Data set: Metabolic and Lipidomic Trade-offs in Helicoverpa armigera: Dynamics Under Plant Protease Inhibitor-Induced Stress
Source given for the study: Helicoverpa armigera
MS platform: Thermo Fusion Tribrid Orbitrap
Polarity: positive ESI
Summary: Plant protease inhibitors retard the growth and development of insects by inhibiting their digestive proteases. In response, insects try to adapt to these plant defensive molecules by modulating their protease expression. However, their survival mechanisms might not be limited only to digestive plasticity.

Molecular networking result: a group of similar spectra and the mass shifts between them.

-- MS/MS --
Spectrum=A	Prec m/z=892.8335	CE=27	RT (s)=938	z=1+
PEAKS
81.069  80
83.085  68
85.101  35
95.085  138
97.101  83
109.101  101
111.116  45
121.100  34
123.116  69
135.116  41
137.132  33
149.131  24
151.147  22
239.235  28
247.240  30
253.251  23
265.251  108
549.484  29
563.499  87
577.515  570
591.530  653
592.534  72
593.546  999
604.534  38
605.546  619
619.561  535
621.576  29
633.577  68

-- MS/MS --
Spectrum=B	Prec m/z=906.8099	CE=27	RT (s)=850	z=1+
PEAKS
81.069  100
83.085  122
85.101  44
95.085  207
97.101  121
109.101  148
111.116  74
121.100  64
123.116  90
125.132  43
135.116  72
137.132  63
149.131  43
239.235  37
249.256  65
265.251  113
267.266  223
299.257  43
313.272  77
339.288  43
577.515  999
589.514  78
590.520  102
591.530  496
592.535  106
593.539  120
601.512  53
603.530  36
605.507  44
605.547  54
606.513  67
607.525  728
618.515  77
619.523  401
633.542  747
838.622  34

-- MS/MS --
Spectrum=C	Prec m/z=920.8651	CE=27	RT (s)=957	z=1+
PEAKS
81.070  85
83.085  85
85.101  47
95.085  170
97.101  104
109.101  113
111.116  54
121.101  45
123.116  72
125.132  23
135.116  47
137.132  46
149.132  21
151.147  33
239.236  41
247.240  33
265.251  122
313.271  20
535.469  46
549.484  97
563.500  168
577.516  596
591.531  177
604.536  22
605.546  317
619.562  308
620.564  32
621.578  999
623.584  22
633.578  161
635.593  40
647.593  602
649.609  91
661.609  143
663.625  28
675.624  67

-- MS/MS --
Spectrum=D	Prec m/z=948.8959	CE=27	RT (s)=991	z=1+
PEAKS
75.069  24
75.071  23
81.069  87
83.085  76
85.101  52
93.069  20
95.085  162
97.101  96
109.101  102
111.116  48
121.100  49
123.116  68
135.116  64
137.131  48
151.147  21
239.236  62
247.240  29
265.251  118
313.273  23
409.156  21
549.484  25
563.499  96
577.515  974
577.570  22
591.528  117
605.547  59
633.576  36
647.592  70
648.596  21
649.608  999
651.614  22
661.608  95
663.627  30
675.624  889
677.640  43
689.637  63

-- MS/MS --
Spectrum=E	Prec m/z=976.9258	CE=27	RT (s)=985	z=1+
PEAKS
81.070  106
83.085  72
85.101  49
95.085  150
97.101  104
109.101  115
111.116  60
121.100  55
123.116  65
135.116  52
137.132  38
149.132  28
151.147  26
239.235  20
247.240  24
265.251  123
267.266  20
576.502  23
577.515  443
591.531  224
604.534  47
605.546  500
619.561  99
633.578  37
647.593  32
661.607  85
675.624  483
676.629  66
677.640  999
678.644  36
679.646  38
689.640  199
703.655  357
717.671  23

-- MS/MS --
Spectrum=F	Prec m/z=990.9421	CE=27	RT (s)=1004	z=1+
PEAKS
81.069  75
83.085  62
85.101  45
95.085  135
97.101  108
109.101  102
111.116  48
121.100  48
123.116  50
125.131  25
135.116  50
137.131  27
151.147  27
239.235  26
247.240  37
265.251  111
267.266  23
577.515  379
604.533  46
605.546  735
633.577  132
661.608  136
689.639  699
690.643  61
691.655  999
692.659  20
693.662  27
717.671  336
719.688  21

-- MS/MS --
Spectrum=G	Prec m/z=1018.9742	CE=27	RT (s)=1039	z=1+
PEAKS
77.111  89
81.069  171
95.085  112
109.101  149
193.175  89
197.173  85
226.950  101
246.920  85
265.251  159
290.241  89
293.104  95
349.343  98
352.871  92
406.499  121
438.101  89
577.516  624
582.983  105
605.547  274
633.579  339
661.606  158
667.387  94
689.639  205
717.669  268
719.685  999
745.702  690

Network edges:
F vs A: delta m/z 98.109, +C7H14
C vs A: delta m/z 28.032, +C2H4
E vs A: delta m/z 84.092, +C6H12
B vs A: delta m/z 13.976, +O -H2
D vs C: delta m/z 28.031, +C2H4
G vs E: delta m/z 42.048, +C3H6

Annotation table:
A: triacylglycerol; TG 53:1; C56H106O6; [M+NH4]+.
F: Main product ions: 691.655 C45H87O4+, 605.546 C39H73O4+. Level 3: TG 60:1 | C63H120O6 | [M+NH4]+. Only the total of carbons and double bonds is known.
C: triacylglycerol; TG 55:1; C58H110O6; [M+NH4]+. Sum composition; the individual chains are not resolved.
E: Level 3: TG 59:1 | C62H118O6 | [M+NH4]+. Only the total of carbons and double bonds is known.
B: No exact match. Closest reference: TG 51:2 ([M+NH4]+ 862.7858), shifted by +44.0262 (+C2H4O). Likely C56H104O7, observed as [M+NH4]+. The link is tentative.
D: Level 3: TG 57:1 | C60H114O6 | [M+NH4]+.
G: [M+NH4]+ of TG 62:1, C65H124O6 (rule-based lipid annotation). Only the total of carbons and double bonds is known.
